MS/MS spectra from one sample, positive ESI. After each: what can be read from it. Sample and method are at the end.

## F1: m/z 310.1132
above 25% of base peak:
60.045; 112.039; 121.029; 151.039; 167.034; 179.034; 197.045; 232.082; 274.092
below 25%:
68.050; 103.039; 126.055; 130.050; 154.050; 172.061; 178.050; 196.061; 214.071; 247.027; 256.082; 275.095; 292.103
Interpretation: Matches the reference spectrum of N-acetylneuraminate. Formula C11H19NO9, ion [M+H]+, structure CC(O)=NC1C(O)CC(O)(C(=O)O)OC1C(O)C(O)CO. Alternative with the same formula: Aceneuramic acid (CC(=O)NC(C(O)CC(=O)C(=O)O)C(O)C(O)C(O)CO). Compound class: Organooxygen compounds. tR 2.2 min.
Assigned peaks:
- m/z 60.045 C2H6NO+
- m/z 68.050 C4H6N+
- m/z 103.039 C4H7O3+
- m/z 112.039 C5H6NO2+ (C6H14O7 lost)
- m/z 121.029 C7H5O2+ (C4H15NO7 lost)
- m/z 126.055 C6H8NO2+ (C5H12O7 lost)
- m/z 130.050 C5H8NO3+ (C6H12O6 lost)
- m/z 151.039 C8H7O3+ (C3H13NO6 lost)
- m/z 154.050 C7H8NO3+ (C4H12O6 lost)
- m/z 167.034 C8H7O4+ (C3H13NO5 lost)
- m/z 172.061 C7H10NO4+ (C4H10O5 lost)
- m/z 178.050 C9H8NO3+ (C2H12O6 lost)
- m/z 179.034 C9H7O4+ (C2H13NO5 lost)
- m/z 196.061 C9H10NO4+ (C2H10O5 lost)
- m/z 197.045 C9H9O5+ (C2H11NO4 lost)
- m/z 214.071 C9H12NO5+ (C2H8O4 lost)
- m/z 232.082 C9H14NO6+ (C2H6O3 lost)
- m/z 256.082 C11H14NO6+ (3 H2O lost)
- m/z 274.092 C11H16NO7+ (2 H2O lost)
- m/z 292.103 C11H18NO8+ (H2O lost)

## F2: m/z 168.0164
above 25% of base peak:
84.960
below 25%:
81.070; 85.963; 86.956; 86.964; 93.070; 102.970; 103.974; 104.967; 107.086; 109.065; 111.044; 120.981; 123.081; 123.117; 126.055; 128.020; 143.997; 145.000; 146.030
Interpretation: Unknown. tR 2.9 min.

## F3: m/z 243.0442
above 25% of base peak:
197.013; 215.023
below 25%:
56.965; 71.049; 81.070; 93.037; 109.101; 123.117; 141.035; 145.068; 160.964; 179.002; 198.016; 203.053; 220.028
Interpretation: No annotation. tR 2.5 min.

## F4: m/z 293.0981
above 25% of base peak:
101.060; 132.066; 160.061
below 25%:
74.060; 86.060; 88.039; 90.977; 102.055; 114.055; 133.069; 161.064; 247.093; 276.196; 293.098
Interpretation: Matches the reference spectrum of EDTA. Formula C10H16N2O8, ion [M+H]+, structure O=C(O)CN(CCN(CC(=O)O)CC(=O)O)CC(=O)O. (Carboxylic acids and derivatives). tR 3.2 min.
Assigned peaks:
- m/z 74.060 C3H8NO+
- m/z 86.060 C4H8NO+
- m/z 88.039 C3H6NO2+
- m/z 102.055 C4H8NO2+ (C6H9NO6 lost)
- m/z 114.055 C5H8NO2+ (C5H9NO6 lost)
- m/z 132.066 C5H10NO3+ (C5H7NO5 lost)
- m/z 160.061 C6H10NO4+ (*CCN(CC(=O)O)CC(=O)O)
- m/z 247.093 C9H15N2O6+ (CH2O2 lost)
- m/z 293.098 precursor

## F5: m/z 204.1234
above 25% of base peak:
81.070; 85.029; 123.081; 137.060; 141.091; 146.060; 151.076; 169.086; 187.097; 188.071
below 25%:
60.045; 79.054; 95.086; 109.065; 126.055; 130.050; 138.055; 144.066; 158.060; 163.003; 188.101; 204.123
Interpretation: The ion is C9H18NO4+. Estimated probability 0.99. tR 2.0 min.
Assigned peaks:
- m/z 79.054 C6H7+ (C3H11NO4 lost)
- m/z 81.070 C6H9+ (C3H9NO4 lost)
- m/z 85.029 C4H5O2+ (C5H13NO2 lost)
- m/z 95.086 C7H11+ (C2H7NO4 lost)
- m/z 109.065 C7H9O+ (C2H9NO3 lost)
- m/z 123.081 C8H11O+ (CH7NO3 lost)
- m/z 137.060 C8H9O2+ (CH9NO2 lost)
- m/z 141.091 C8H13O2+ (CH5NO2 lost)
- m/z 151.076 C9H11O2+ (2 H2O + NH3 lost)
- m/z 169.086 C9H13O3+ (H2O + NH3 lost)
- m/z 187.097 C9H15O4+ (NH3 lost)
- m/z 204.123 precursor

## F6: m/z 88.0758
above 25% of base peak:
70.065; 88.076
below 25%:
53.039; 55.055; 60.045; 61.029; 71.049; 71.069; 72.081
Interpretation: The ion is C4H10NO+. Estimated probability 1.00. tR 3.2 min.
Assigned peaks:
- m/z 53.039 C4H5+ (H2O + NH3 lost)
- m/z 70.065 C4H8N+ (H2O lost)
- m/z 71.049 C4H7O+ (NH3 lost)
- m/z 88.076 precursor

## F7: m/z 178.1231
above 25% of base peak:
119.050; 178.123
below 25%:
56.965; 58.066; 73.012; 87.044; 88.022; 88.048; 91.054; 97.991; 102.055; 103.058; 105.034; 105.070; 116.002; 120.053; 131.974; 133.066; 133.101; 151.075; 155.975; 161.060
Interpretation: The ion is C11H16NO+. Estimated probability 1.00. tR 2.1 min.
Assigned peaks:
- m/z 58.066 C3H8N+ (C8H8O lost)
- m/z 91.054 C7H7+ (C4H9NO lost)
- m/z 105.070 C8H9+ (C3H7NO lost)
- m/z 119.050 C8H7O+ (C3H9N lost)
- m/z 133.066 C9H9O+ (C2H7N lost)
- m/z 178.123 precursor
Structure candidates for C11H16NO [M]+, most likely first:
- trimethyl(phenacyl)azanium, C[N+](C)(C)CC(=O)c1ccccc1 (40%)
- (2-formylphenyl)methyl-trimethylazanium, C[N+](C)(C)Cc1ccccc1C=O (14%)
- (3-formylphenyl)methyl-trimethylazanium, C[N+](C)(C)Cc1cccc(C=O)c1 (10%)
- (4-formylphenyl)methyl-trimethylazanium, C[N+](C)(C)Cc1ccc(C=O)cc1 (3%)
- none of these (33%)

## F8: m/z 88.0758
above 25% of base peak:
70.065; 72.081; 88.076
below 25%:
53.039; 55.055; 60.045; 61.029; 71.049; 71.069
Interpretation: Ion C4H10NO+, likely [M+H]+ of C4H9NO; structure open. Estimated probability 0.94. tR 2.5 min.
Assigned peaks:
- m/z 70.065 C4H8N+ (H2O lost)
- m/z 71.049 C4H7O+ (NH3 lost)
- m/z 88.076 precursor
Structure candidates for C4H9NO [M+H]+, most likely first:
- Isobutyramide, CC(C)C(N)=O (38%)
- 3-aminobutan-2-one, CC(=O)C(C)N (5%)
- none of these (57%)

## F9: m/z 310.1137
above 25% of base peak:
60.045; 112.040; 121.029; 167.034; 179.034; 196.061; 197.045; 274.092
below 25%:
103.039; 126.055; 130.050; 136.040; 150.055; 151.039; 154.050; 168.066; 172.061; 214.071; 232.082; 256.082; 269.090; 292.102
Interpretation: N-acetylneuraminate, C11H19NO9, [M+H]+, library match (level 2). SMILES CC(O)=NC1C(O)CC(O)(C(=O)O)OC1C(O)C(O)CO Ambiguous: Aceneuramic acid (CC(=O)NC(C(O)CC(=O)C(=O)O)C(O)C(O)C(O)CO) fits too. Belongs to Organic oxygen compounds / Organooxygen compounds. tR 2.4 min.
Assigned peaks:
- m/z 60.045 C2H6NO+
- m/z 103.039 C4H7O3+
- m/z 112.040 C5H6NO2+ (C6H14O7 lost)
- m/z 121.029 C7H5O2+ (C4H15NO7 lost)
- m/z 126.055 C6H8NO2+ (C5H12O7 lost)
- m/z 130.050 C5H8NO3+ (C6H12O6 lost)
- m/z 136.040 C7H6NO2+ (C4H14O7 lost)
- m/z 150.055 C8H8NO2+ (C3H12O7 lost)
- m/z 151.039 C8H7O3+ (C3H13NO6 lost)
- m/z 154.050 C7H8NO3+ (C4H12O6 lost)
- m/z 167.034 C8H7O4+ (C3H13NO5 lost)
- m/z 168.066 C8H10NO3+ (C3H10O6 lost)
- m/z 172.061 C7H10NO4+ (C4H10O5 lost)
- m/z 179.034 C9H7O4+ (C2H13NO5 lost)
- m/z 196.061 C9H10NO4+ (C2H10O5 lost)
- m/z 197.045 C9H9O5+ (C2H11NO4 lost)
- m/z 214.071 C9H12NO5+ (C2H8O4 lost)
- m/z 232.082 C9H14NO6+ (C2H6O3 lost)
- m/z 256.082 C11H14NO6+ (3 H2O lost)
- m/z 274.092 C11H16NO7+ (2 H2O lost)
- m/z 292.102 C11H18NO8+ (H2O lost)

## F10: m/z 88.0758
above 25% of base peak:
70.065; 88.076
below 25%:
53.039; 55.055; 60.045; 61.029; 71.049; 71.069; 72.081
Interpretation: Ion C4H10NO+, likely [M+H]+ of C4H9NO; structure open. Estimated probability 0.94. tR 2.9 min.
Assigned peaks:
- m/z 53.039 C4H5+ (H2O + NH3 lost)
- m/z 70.065 C4H8N+ (H2O lost)
- m/z 71.049 C4H7O+ (NH3 lost)
- m/z 88.076 precursor
Structure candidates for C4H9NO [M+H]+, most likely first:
- Isobutyramide, CC(C)C(N)=O (38%)
- 3-aminobutan-2-one, CC(=O)C(C)N (5%)
- none of these (57%)

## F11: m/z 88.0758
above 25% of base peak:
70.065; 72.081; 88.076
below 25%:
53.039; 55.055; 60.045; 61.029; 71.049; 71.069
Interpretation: Ion C4H10NO+, likely [M+H]+ of C4H9NO; structure open. Estimated probability 0.94. tR 2.7 min.
Assigned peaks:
- m/z 53.039 C4H5+ (H2O + NH3 lost)
- m/z 70.065 C4H8N+ (H2O lost)
- m/z 71.049 C4H7O+ (NH3 lost)
- m/z 88.076 precursor
Structure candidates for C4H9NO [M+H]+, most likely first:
- Isobutyramide, CC(C)C(N)=O (38%)
- 3-aminobutan-2-one, CC(=O)C(C)N (5%)
- none of these (57%)

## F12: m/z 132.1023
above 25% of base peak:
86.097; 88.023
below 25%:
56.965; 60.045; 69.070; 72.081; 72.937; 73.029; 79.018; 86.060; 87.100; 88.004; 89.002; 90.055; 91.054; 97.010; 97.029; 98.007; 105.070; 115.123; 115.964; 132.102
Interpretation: Ion C6H14NO2+, likely [M+H]+ of C6H13NO2; structure open. Likely class: Carboxylic acids and derivatives. Estimated probability 0.94. tR 2.4 min.
Assigned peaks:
- m/z 60.045 C2H6NO+ (C4H8O lost)
- m/z 72.081 C4H10N+ (C2H4O2 lost)
- m/z 73.029 C3H5O2+ (C3H9N lost)
- m/z 86.060 C4H8NO+ (C2H6O lost)
- m/z 86.097 C5H12N+ (CH2O2 lost)
- m/z 90.055 C3H8NO2+ (C3H6 lost)
- m/z 132.102 precursor
Structure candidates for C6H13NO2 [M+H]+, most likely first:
- Leucine, CC(C)CC(N)C(=O)O (48%)
- Isoleucine, CCC(C)C(N)C(=O)O (8%)
- Norleucine, CCCCC(N)C(=O)O (3%)
- none of these (41%)

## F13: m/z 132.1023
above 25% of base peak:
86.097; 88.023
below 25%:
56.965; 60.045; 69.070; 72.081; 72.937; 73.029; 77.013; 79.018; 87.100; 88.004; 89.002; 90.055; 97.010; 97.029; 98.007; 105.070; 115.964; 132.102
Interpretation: Ion C6H14NO2+, likely [M+H]+ of C6H13NO2; structure open. Likely class: Carboxylic acids and derivatives. Estimated probability 0.95. tR 2.2 min.
Assigned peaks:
- m/z 60.045 C2H6NO+ (C4H8O lost)
- m/z 72.081 C4H10N+ (C2H4O2 lost)
- m/z 73.029 C3H5O2+ (C3H9N lost)
- m/z 86.097 C5H12N+ (CH2O2 lost)
- m/z 90.055 C3H8NO2+ (C3H6 lost)
- m/z 132.102 precursor
Structure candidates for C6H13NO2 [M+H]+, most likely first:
- Leucine, CC(C)CC(N)C(=O)O (48%)
- Isoleucine, CCC(C)C(N)C(=O)O (8%)
- Norleucine, CCCCC(N)C(=O)O (3%)
- none of these (41%)

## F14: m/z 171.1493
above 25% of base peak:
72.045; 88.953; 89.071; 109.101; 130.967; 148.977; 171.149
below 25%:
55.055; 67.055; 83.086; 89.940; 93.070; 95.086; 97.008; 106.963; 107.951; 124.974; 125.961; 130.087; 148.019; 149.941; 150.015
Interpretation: The ion is C9H19N2O+. Estimated probability 0.96. tR 2.6 min.
Assigned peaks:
- m/z 55.055 C4H7+ (C5H12N2O lost)
- m/z 67.055 C5H7+ (C4H12N2O lost)
- m/z 72.045 C3H6NO+ (C6H13N lost)
- m/z 83.086 C6H11+ (C3H8N2O lost)
- m/z 89.071 C3H9N2O+ (C6H10 lost)
- m/z 93.070 C7H9+ (C2H10N2O lost)
- m/z 95.086 C7H11+ (C2H8N2O lost)
- m/z 109.101 C8H13+ (CH6N2O lost)
- m/z 171.149 precursor
Structure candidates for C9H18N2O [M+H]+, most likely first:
- 3-Cyclohexyl-1,1-dimethylurea, CN(C)C(=O)NC1CCCCC1 (37%)
- none of these (63%)

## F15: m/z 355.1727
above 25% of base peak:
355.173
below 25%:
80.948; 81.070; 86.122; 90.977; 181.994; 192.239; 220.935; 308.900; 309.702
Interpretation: Unassigned. tR 3.1 min.

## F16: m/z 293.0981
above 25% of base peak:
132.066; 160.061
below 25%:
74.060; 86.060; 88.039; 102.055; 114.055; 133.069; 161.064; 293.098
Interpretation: C10H16N2O8, seen as [M+H]+. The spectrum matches EDTA, O=C(O)CN(CCN(CC(=O)O)CC(=O)O)CC(=O)O (MSI level 2). Belongs to Carboxylic acids and derivatives. tR 2.8 min.
Assigned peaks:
- m/z 74.060 C3H8NO+
- m/z 86.060 C4H8NO+
- m/z 88.039 C3H6NO2+
- m/z 102.055 C4H8NO2+ (C6H9NO6 lost)
- m/z 114.055 C5H8NO2+ (C5H9NO6 lost)
- m/z 132.066 C5H10NO3+ (C5H7NO5 lost)
- m/z 160.061 C6H10NO4+ (*CCN(CC(=O)O)CC(=O)O)
- m/z 293.098 precursor

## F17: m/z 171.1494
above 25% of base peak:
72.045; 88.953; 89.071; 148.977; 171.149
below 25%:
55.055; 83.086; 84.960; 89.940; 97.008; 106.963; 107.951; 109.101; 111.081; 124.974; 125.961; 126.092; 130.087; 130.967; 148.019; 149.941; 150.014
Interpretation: The ion is C9H19N2O+. Estimated probability 0.96. tR 2.8 min.
Assigned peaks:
- m/z 55.055 C4H7+ (C5H12N2O lost)
- m/z 72.045 C3H6NO+ (C6H13N lost)
- m/z 83.086 C6H11+ (C3H8N2O lost)
- m/z 89.071 C3H9N2O+ (C6H10 lost)
- m/z 109.101 C8H13+ (CH6N2O lost)
- m/z 111.081 C7H11O+ (C2H8N2 lost)
- m/z 126.092 C7H12NO+ (C2H7N lost)
- m/z 171.149 precursor
Structure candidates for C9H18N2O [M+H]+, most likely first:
- 3-Cyclohexyl-1,1-dimethylurea, CN(C)C(=O)NC1CCCCC1 (38%)
- none of these (62%)

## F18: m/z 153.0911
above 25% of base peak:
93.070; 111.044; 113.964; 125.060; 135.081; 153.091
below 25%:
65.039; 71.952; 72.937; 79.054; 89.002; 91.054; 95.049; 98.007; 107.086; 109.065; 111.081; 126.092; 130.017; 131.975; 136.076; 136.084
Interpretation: The ion is C9H13O2+. Estimated probability 0.99. tR 2.0 min.
Assigned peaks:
- m/z 65.039 C5H5+ (C4H8O2 lost)
- m/z 79.054 C6H7+ (C3H6O2 lost)
- m/z 91.054 C7H7+ (C2H6O2 lost)
- m/z 93.070 C7H9+ (C2H4O2 lost)
- m/z 95.049 C6H7O+ (C3H6O lost)
- m/z 107.086 C8H11+ (CH2O2 lost)
- m/z 109.065 C7H9O+ (C2H4O lost)
- m/z 111.044 C6H7O2+ (C3H6 lost)
- m/z 111.081 C7H11O+ (C2H2O lost)
- m/z 125.060 C7H9O2+ (C2H4 lost)
- m/z 135.081 C9H11O+ (H2O lost)
- m/z 153.091 precursor

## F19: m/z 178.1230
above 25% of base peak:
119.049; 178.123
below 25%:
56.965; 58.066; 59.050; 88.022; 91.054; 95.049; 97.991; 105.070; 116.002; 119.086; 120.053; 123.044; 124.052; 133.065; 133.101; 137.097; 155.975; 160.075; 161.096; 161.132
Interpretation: The ion is C11H16NO+. Estimated probability 1.00. tR 2.7 min.
Assigned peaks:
- m/z 58.066 C3H8N+ (C8H8O lost)
- m/z 59.050 C3H7O+ (C8H9N lost)
- m/z 91.054 C7H7+ (C4H9NO lost)
- m/z 95.049 C6H7O+ (C5H9N lost)
- m/z 105.070 C8H9+ (C3H7NO lost)
- m/z 119.049 C8H7O+ (C3H9N lost)
- m/z 119.086 C9H11+ (C2H5NO lost)
- m/z 133.065 C9H9O+ (C2H7N lost)
- m/z 133.101 C10H13+ (CH3NO lost)
- m/z 137.097 C9H13O+ (C2H3N lost)
- m/z 161.096 C11H13O+ (NH3 lost)
- m/z 178.123 precursor
Structure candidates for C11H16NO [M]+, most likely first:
- (2-formylphenyl)methyl-trimethylazanium, C[N+](C)(C)Cc1ccccc1C=O (13%)
- trimethyl(phenacyl)azanium, C[N+](C)(C)CC(=O)c1ccccc1 (9%)
- [(E)-2-(4-hydroxyphenyl)ethenyl]-trimethylazanium, C[N+](C)(C)C=Cc1ccc(O)cc1 (3%)
- none of these (75%)

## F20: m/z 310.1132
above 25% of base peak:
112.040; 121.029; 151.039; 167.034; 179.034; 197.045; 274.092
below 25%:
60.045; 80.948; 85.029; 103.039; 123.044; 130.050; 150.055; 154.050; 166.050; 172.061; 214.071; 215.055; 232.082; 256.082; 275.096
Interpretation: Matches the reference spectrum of N-acetylneuraminate. Formula C11H19NO9, ion [M+H]+, structure CC(O)=NC1C(O)CC(O)(C(=O)O)OC1C(O)C(O)CO. Alternative with the same formula: Aceneuramic acid (CC(=O)NC(C(O)CC(=O)C(=O)O)C(O)C(O)C(O)CO). Belongs to Organooxygen compounds. tR 2.6 min.
Assigned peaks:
- m/z 60.045 C2H6NO+
- m/z 85.029 C4H5O2+
- m/z 103.039 C4H7O3+
- m/z 112.040 C5H6NO2+ (C6H14O7 lost)
- m/z 121.029 C7H5O2+ (C4H15NO7 lost)
- m/z 123.044 C7H7O2+ (C4H13NO7 lost)
- m/z 130.050 C5H8NO3+ (C6H12O6 lost)
- m/z 150.055 C8H8NO2+ (C3H12O7 lost)
- m/z 151.039 C8H7O3+ (C3H13NO6 lost)
- m/z 154.050 C7H8NO3+ (C4H12O6 lost)
- m/z 166.050 C8H8NO3+ (C3H12O6 lost)
- m/z 167.034 C8H7O4+ (C3H13NO5 lost)
- m/z 172.061 C7H10NO4+ (C4H10O5 lost)
- m/z 179.034 C9H7O4+ (C2H13NO5 lost)
- m/z 197.045 C9H9O5+ (C2H11NO4 lost)
- m/z 214.071 C9H12NO5+ (C2H8O4 lost)
- m/z 215.055 C9H11O6+ (C2H9NO3 lost)
- m/z 232.082 C9H14NO6+ (C2H6O3 lost)
- m/z 256.082 C11H14NO6+ (3 H2O lost)
- m/z 274.092 C11H16NO7+ (2 H2O lost)

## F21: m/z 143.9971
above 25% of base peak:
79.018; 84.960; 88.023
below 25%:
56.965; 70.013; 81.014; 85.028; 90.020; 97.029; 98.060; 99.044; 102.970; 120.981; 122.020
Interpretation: Unknown. tR 2.6 min.

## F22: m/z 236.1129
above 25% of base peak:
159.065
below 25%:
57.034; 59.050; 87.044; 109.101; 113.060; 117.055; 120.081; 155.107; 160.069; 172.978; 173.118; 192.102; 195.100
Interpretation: The ion is C9H18NO6+. Estimated probability 1.00. tR 2.4 min.
Assigned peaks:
- m/z 57.034 C3H5O+ (C6H13NO5 lost)
- m/z 59.050 C3H7O+ (C6H11NO5 lost)
- m/z 87.044 C4H7O2+ (C5H11NO4 lost)
- m/z 109.101 C8H13+ (CH5NO6 lost)
- m/z 159.065 C7H11O4+ (C2H7NO2 lost)

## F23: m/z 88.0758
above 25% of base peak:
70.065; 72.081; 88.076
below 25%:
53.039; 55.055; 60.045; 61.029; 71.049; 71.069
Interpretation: Ion C4H10NO+, likely [M+H]+ of C4H9NO; structure open. Estimated probability 0.94. tR 2.3 min.
Assigned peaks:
- m/z 53.039 C4H5+ (H2O + NH3 lost)
- m/z 70.065 C4H8N+ (H2O lost)
- m/z 71.049 C4H7O+ (NH3 lost)
- m/z 88.076 precursor
Structure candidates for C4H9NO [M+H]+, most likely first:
- Isobutyramide, CC(C)C(N)=O (39%)
- 3-aminobutan-2-one, CC(=O)C(C)N (5%)
- none of these (56%)

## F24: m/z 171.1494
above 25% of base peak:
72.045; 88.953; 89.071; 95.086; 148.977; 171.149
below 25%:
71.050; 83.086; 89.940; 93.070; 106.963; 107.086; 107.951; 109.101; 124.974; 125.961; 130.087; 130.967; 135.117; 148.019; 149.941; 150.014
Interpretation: The ion is C9H19N2O+. Estimated probability 0.96. tR 3.0 min.
Assigned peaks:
- m/z 71.050 C4H7O+ (C5H12N2 lost)
- m/z 72.045 C3H6NO+ (C6H13N lost)
- m/z 83.086 C6H11+ (C3H8N2O lost)
- m/z 89.071 C3H9N2O+ (C6H10 lost)
- m/z 93.070 C7H9+ (C2H10N2O lost)
- m/z 95.086 C7H11+ (C2H8N2O lost)
- m/z 107.086 C8H11+ (CH8N2O lost)
- m/z 109.101 C8H13+ (CH6N2O lost)
- m/z 171.149 precursor
Structure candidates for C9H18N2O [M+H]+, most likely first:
- 3-Cyclohexyl-1,1-dimethylurea, CN(C)C(=O)NC1CCCCC1 (38%)
- none of these (62%)

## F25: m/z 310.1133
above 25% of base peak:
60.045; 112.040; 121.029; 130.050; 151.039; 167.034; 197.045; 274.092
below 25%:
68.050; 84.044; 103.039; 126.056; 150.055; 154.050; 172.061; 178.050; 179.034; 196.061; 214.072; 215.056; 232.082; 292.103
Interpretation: Neutral formula C11H19NO9 ([M+H]+); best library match N-acetylneuraminate, SMILES CC(O)=NC1C(O)CC(O)(C(=O)O)OC1C(O)C(O)CO. Alternative with the same formula: Aceneuramic acid (CC(=O)NC(C(O)CC(=O)C(=O)O)C(O)C(O)C(O)CO). Belongs to Organooxygen compounds. tR 2.0 min.
Assigned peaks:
- m/z 60.045 C2H6NO+
- m/z 68.050 C4H6N+
- m/z 84.044 C4H6NO+
- m/z 103.039 C4H7O3+
- m/z 112.040 C5H6NO2+ (C6H14O7 lost)
- m/z 121.029 C7H5O2+ (C4H15NO7 lost)
- m/z 126.056 C6H8NO2+ (C5H12O7 lost)
- m/z 130.050 C5H8NO3+ (C6H12O6 lost)
- m/z 150.055 C8H8NO2+ (C3H12O7 lost)
- m/z 151.039 C8H7O3+ (C3H13NO6 lost)
- m/z 154.050 C7H8NO3+ (C4H12O6 lost)
- m/z 167.034 C8H7O4+ (C3H13NO5 lost)
- m/z 172.061 C7H10NO4+ (C4H10O5 lost)
- m/z 178.050 C9H8NO3+ (C2H12O6 lost)
- m/z 179.034 C9H7O4+ (C2H13NO5 lost)
- m/z 196.061 C9H10NO4+ (C2H10O5 lost)
- m/z 197.045 C9H9O5+ (C2H11NO4 lost)
- m/z 214.072 C9H12NO5+ (C2H8O4 lost)
- m/z 215.056 C9H11O6+ (C2H9NO3 lost)
- m/z 232.082 C9H14NO6+ (C2H6O3 lost)
- m/z 274.092 C11H16NO7+ (2 H2O lost)
- m/z 292.103 C11H18NO8+ (H2O lost)

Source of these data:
Source: Mus musculus
MS platform: Q Exactive
Time: 10 weeks
Material: blood plasma
Title: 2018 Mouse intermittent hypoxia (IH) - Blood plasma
